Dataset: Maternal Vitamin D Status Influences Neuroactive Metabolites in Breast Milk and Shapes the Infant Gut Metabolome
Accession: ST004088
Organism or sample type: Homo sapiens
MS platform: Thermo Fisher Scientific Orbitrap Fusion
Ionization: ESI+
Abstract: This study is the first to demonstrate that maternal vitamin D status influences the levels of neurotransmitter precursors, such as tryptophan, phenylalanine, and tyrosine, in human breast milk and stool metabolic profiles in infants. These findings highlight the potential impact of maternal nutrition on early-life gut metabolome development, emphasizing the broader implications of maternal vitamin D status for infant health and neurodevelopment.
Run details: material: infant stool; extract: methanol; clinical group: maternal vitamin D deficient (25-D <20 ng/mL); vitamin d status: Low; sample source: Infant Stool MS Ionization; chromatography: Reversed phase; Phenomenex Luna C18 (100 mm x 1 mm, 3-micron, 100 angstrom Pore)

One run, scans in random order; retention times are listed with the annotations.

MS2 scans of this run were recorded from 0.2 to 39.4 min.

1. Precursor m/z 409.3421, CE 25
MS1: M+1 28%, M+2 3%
409.342 999 C24H45N2O3+ (precursor)
84.081 938 C5H10N+
130.086 170 C6H12NO2+
346.310 170 C23H40NO+
147.113 139 C6H15N2O2+
129.102 41 C6H13N2O+
347.314 29
85.084 28
Call: Ion C24H45N2O3+, likely [M+H]+ of C24H44N2O3; structure open. It comes off at 19.2 min.

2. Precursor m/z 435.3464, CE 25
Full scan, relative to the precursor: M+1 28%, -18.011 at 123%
399.326 999 C27H43O2+
381.315 970 C27H41O+
417.337 389 C27H45O3+
393.298 326
255.211 213
400.330 206
363.305 200 C27H39+
382.319 155
394.301 140
213.164 132 C16H21+
202.078 122
127.112 116 C8H15O+
109.101 112 C8H13+
101.060 109 C5H9O2+
Call: Composition C27H47O4+; not identified further. Class: Steroids and steroid derivatives. It comes off at 17.9 min.

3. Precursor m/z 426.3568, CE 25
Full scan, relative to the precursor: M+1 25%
426.357 999 C25H48NO4+ (precursor)
85.028 681 C4H5O2+
367.284 59 C22H39O4+
144.102 33 C7H14NO2+
265.253 27 C18H33O+
355.263 24
86.032 18
283.190 15 C16H27O4+
97.101 14
297.206 14
Call: CAR 18:1, C25H47NO4, [M+H]+ (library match). The chain is known only by its carbons and double bonds. It comes off at 18.3 min.

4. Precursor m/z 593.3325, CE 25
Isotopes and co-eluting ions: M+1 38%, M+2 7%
303.170 999 C17H23N2O3+
180.102 712 C10H14NO2+
468.249 237 C26H34N3O5+
304.174 219
593.332 143 C33H45N4O6+ (precursor)
181.105 91
469.252 88
343.165 69 C19H23N2O4+
344.171 61
302.158 43
124.076 38
301.155 31
355.070 25
Call: Ion C33H45N4O6+, likely [M+H]+ of C33H44N4O6; structure open. It comes off at 18.2 min.
Structure candidates for C33H44N4O6 [M+H]+, most likely first: Urobilinogen, CCC1=C(C)C(Cc2[nH]c(Cc3[nH]c(CC4NC(=O)C(C)=C4CC)c(C)c3CCC(=O)O)c(CCC(=O)O)c2C)NC1=O (47%) | CCC1=C(C)C(Cc2[nH]c(Cc3[nH]c(CC4NC(=O)C(CC)=C4C)c(C)c3CCC(=O)O)c(CCC(=O)O)c2C)NC1=O (14%) | something else (39%)

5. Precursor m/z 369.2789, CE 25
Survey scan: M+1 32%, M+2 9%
369.279 999 C25H37O2+ (precursor)
159.117 73 C12H15+
202.078 65
213.164 56 C16H21+
241.195 52 C18H25+
261.185 49 C17H25O2+
145.101 48 C11H13+
259.170 47 C17H23O2+
107.086 45 C8H11+
161.132 44 C12H17+
255.211 43 C19H27+
129.055 40
95.086 39 C7H11+
273.186 38 C18H25O2+
Call: Composition C25H37O2+; not identified further. It comes off at 18.7 min.

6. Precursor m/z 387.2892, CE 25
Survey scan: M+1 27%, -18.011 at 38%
369.279 999 C25H37O2+
387.289 227 C25H39O3+ (precursor)
370.282 172
129.055 114 C6H9O3+
147.065 100
259.170 69 C17H23O2+
145.101 48 C11H13+
351.268 48 C25H35O+
111.044 46 C6H7O2+
213.164 35
159.117 35
227.179 34
199.148 32
273.185 29
Call: Best ion formula, uncertain: C25H39O3+. It comes off at 18.7 min.

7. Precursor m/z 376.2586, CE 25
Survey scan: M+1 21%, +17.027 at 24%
376.259 999 C21H34N3O3+ (precursor)
302.186 69 C17H24N3O2+
293.186 45 C16H25N2O3+
292.202 31 C16H26N3O2+
209.128 21 C11H17N2O2+
358.249 12 C21H32N3O2+
275.175 8 C16H23N2O2+
303.189 8
Call: Composition C21H34N3O3+; not identified further. Class: Benzene and substituted derivatives. It comes off at 19.3 min.

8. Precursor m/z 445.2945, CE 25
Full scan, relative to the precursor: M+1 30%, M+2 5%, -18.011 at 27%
427.284 999 C27H39O4+
383.294 324 C26H39O2+
445.295 323 C27H41O5+ (precursor)
428.287 174
428.316 173
255.211 132 C19H27+
202.078 90
365.283 81 C26H37O+
145.101 80 C11H13+
227.179 78 C17H23+
384.298 66
213.164 62 C16H21+
409.274 57 C27H37O3+
317.175 54 C19H25O4+
Call: Best ion formula, uncertain: C27H41O5+. It comes off at 18.6 min.

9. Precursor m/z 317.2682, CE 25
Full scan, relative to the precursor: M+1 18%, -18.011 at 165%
263.237 999 C18H31O+
97.101 905 C7H13+
83.086 779 C6H11+
245.226 684 C18H29+
69.070 593 C5H9+
111.117 581 C8H15+
95.086 450 C7H11+
109.101 373 C8H13+
81.070 356 C6H9+
161.133 299 C12H17+
133.101 296 C10H13+
147.117 291 C11H15+
179.143 231
149.132 228 C11H17+
Call: Ion C18H37O4+, likely [M+H]+ of C18H36O4; structure open. Class: Fatty Acyls. It comes off at 19.1 min.

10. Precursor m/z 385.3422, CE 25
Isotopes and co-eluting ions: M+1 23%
385.342 999 C22H45N2O3+ (precursor)
84.081 945 C5H10N+
322.310 181 C21H40NO+
130.086 170 C6H12NO2+
147.113 115 C6H15N2O2+
129.102 47 C6H13N2O+
85.084 26
323.314 25
Call: Ion C22H45N2O3+, likely [M+H]+ of C22H44N2O3; structure open. Class: Carboxylic acids and derivatives. It comes off at 19.8 min.
Structure candidates for C22H44N2O3 [M+H]+, most likely first: 2-amino-6-(hexadecanoylamino)hexanoic acid, CCCCCCCCCCCCCCCC(=O)NCCCCC(N)C(=O)O (18%) | Lys-C16:0, CCCCCCCCCCCCCCCC(=O)NC(CCCCN)C(=O)O (12%) | something else (70%)

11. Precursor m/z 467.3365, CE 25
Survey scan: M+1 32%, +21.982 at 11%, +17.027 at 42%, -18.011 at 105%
413.305 999 C27H41O3+
431.316 375 C27H43O4+
414.310 317
202.078 205
101.060 167 C5H9O2+
367.298 118 C26H39O+
344.391 84
226.070 80
135.044 79 C8H7O2+
198.003 77
Call: Composition C27H47O6+; not identified further. Class: Steroids and steroid derivatives. It comes off at 18.7 min.
Structure candidates, most likely first: COCCOC(=O)CCC(C)C1CCC2C3C(O)CC4CC(O)CCC4(C)C3CC(O)C12C as [M+H]+ (16%) | CC(CO)CCCC(C)C1C(O)C(O)C2C1(C)CCC1C3(C)CCC(O)CC3C(O)C(O)C12O as [M+H-H2O]+ (3%) | something else (81%)

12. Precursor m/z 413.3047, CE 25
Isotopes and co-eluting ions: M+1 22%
413.305 999 C27H41O3+ (precursor)
85.029 91 C4H5O2+
367.300 62 C26H39O+
129.055 61 C6H9O3+
255.211 53 C19H27+
202.078 48
227.180 47 C17H23+
145.101 46 C11H13+
161.133 42 C12H17+
109.101 38 C8H13+
133.101 35 C10H13+
199.148 35 C15H19+
101.060 35 C5H9O2+
159.117 35 C12H15+
Call: Composition C27H41O3+; not identified further. Class: Steroids and steroid derivatives. It comes off at 18.7 min.

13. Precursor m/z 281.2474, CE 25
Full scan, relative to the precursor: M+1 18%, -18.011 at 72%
245.226 999 C18H29+
97.101 880 C7H13+
69.070 773 C5H9+
263.237 703 C18H31O+
83.086 673 C6H11+
95.086 656 C7H11+
133.101 527 C10H13+
111.117 472 C8H15+
109.101 460 C8H13+
147.117 458 C11H15+
81.070 429 C6H9+
149.132 344 C11H17+
165.128 304 C11H17O+
107.086 301 C8H11+
Call: Composition C18H33O2+; not identified further. It comes off at 19.1 min.

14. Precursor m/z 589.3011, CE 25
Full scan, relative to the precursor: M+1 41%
301.155 999 C17H21N2O3+
466.233 546 C26H32N3O5+
180.102 505 C10H14NO2+
343.165 411 C19H23N2O4+
589.301 224 C33H41N4O6+ (precursor)
302.158 171
344.171 159
467.238 150
202.078 59
122.060 46 C7H8NO+
181.106 44
417.345 26
297.220 25
345.178 25
Call: Ion C33H41N4O6+, likely [M+H]+ of C33H40N4O6; structure open. Class: Tetrapyrroles and derivatives. It comes off at 18.2 min.
Structure candidates for C33H40N4O6 [M+H]+, most likely first: C=CC1=C(C)C(Cc2[nH]c(Cc3[nH]c(CC4NC(=O)C(C)=C4C=C)c(C)c3CCC(=O)O)c(CCC(=O)O)c2C)NC1=O (40%) | C=CC1=C(C)C(Cc2[nH]c(Cc3[nH]c(CC4NC(=O)C(C=C)=C4C)c(C)c3CCC(=O)O)c(CCC(=O)O)c2C)NC1=O (in silico) (3%) | something else (57%)

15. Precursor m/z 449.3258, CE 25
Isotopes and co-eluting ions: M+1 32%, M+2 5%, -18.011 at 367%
413.305 999 C27H41O3+
414.308 233
431.315 230 C27H43O4+
432.318 68
202.078 64
213.164 50 C16H21+
367.299 49 C26H39O+
227.180 46 C17H23+
161.133 32
311.257 32
135.118 32
241.195 31
255.211 30
215.951 28
Call: Composition C27H45O5+; not identified further. Class: Steroids and steroid derivatives. It comes off at 18.7 min.

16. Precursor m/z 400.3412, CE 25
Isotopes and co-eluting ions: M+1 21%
400.341 999 C23H46NO4+ (precursor)
85.028 476 C4H5O2+
341.269 83 C20H37O4+
239.237 23 C16H31O+
144.102 23 C7H14NO2+
86.032 13
342.272 11
381.315 10
Call: CAR 16:0, C23H45NO4, [M+H]+; acylcarnitine by its class-specific fragments. The spectrum gives chain length, not branching or attachment site. It comes off at 18.0 min.

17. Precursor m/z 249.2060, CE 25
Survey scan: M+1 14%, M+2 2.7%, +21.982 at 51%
59.049 999 C3H7O+
57.070 171 C4H9+
202.078 136
184.106 68
119.080 67
150.989 66
115.112 63 C7H15O+
198.017 61
Call: Ion C13H29O4+, likely [M+H]+ of C13H28O4; structure open. Class: Organooxygen compounds. It comes off at 18.0 min.
Structure candidates for C13H28O4 [M+H]+, most likely first: Tri(propylene glycol) butyl ether, CCCCOCC(C)OCC(C)OCC(C)O (11%) | 2-[2-(2-butoxypropoxy)propoxy]propan-1-ol, CCCCOC(C)COC(C)COC(C)CO (4%) | 3-[3-(3-butoxypropoxy)propoxy]propan-1-ol, CCCCOCCCOCCCOCCCO (3%) | something else (82%)

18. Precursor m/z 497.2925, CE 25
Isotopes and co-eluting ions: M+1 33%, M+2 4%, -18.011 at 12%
399.326 999 C27H43O2+
417.337 693 C27H45O3+
381.316 414
400.329 254
202.078 197
253.195 161 C19H25+
150.936 154
418.339 126
150.930 95
382.318 85
303.852 77
297.876 72
151.076 67 C9H11O2+
119.036 65
Call: Composition C27H45O6S+; not identified further. It comes off at 18.1 min.

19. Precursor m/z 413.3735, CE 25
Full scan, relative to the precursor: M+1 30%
413.374 999 C24H49N2O3+ (precursor)
129.102 379 C6H13N2O+
130.086 255 C6H12NO2+
84.081 219 C5H10N+
147.113 158 C6H15N2O2+
202.078 95
71.086 93 C5H11+
129.055 86 C6H9O3+
111.044 69 C6H7O2+
85.028 67 C4H5O2+
147.065 62
269.212 57
85.101 52 C6H13+
213.082 44
Call: Ion C24H49N2O3+, likely [M+H]+ of C24H48N2O3; structure open. Class: Carboxylic acids and derivatives. It comes off at 18.2 min.
Structure candidates for C24H48N2O3 [M+H]+, most likely first: 2-amino-6-(octadecanoylamino)hexanoic acid, CCCCCCCCCCCCCCCCCC(=O)NCCCCC(N)C(=O)O (43%) | Lys-C18:0, CCCCCCCCCCCCCCCCCC(=O)NC(CCCCN)C(=O)O (3%) | something else (54%)

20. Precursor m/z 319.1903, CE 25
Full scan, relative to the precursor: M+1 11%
165.091 999 C10H13O2+
301.180 156 C19H25O3+
283.170 151 C19H23O2+
203.107 150 C13H15O2+
164.083 150 C10H12O2+•
319.190 121 C19H27O4+ (precursor)
176.083 109 C11H12O2+•
202.078 107
205.122 78 C13H17O2+
302.184 73
149.096 73 C10H13O+
97.101 48 C7H13+
166.094 45
273.184 43
Call: Composition C19H27O4+; not identified further. It comes off at 19.6 min.

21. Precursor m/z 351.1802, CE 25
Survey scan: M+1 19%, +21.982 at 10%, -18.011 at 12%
197.081 999 C10H13O4+
333.170 576 C19H25O5+
235.096 259 C13H15O4+
202.078 223
101.060 142 C5H9O2+
100.927 130
351.180 118 C19H27O6+ (precursor)
315.157 100
248.838 99
275.243 95
164.150 95
296.230 94
128.124 93
Call: Composition C19H27O6+; not identified further. It comes off at 19.5 min.

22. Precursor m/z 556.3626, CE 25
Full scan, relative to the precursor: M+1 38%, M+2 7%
502.332 999 C33H44NO3+
337.253 498 C24H33O+
166.086 467 C9H12NO2+
520.342 424 C33H46NO4+
503.335 325
319.242 178 C24H31+
521.345 133
120.081 118 C8H10N+
338.257 104
457.329 101
538.353 96
202.078 86
248.128 82 C14H18NO3+
458.333 73
Call: Formula C33H49NO6, ion [M+H]+. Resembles Phe-CA (CC(CCC(=O)NC(Cc1ccccc1)C(=O)O)C1CCC2C3C(O)CC4CC(O)CCC4(C)C3CC(O)C12C) but not peak for peak; possibly an isomer. It comes off at 18.8 min.
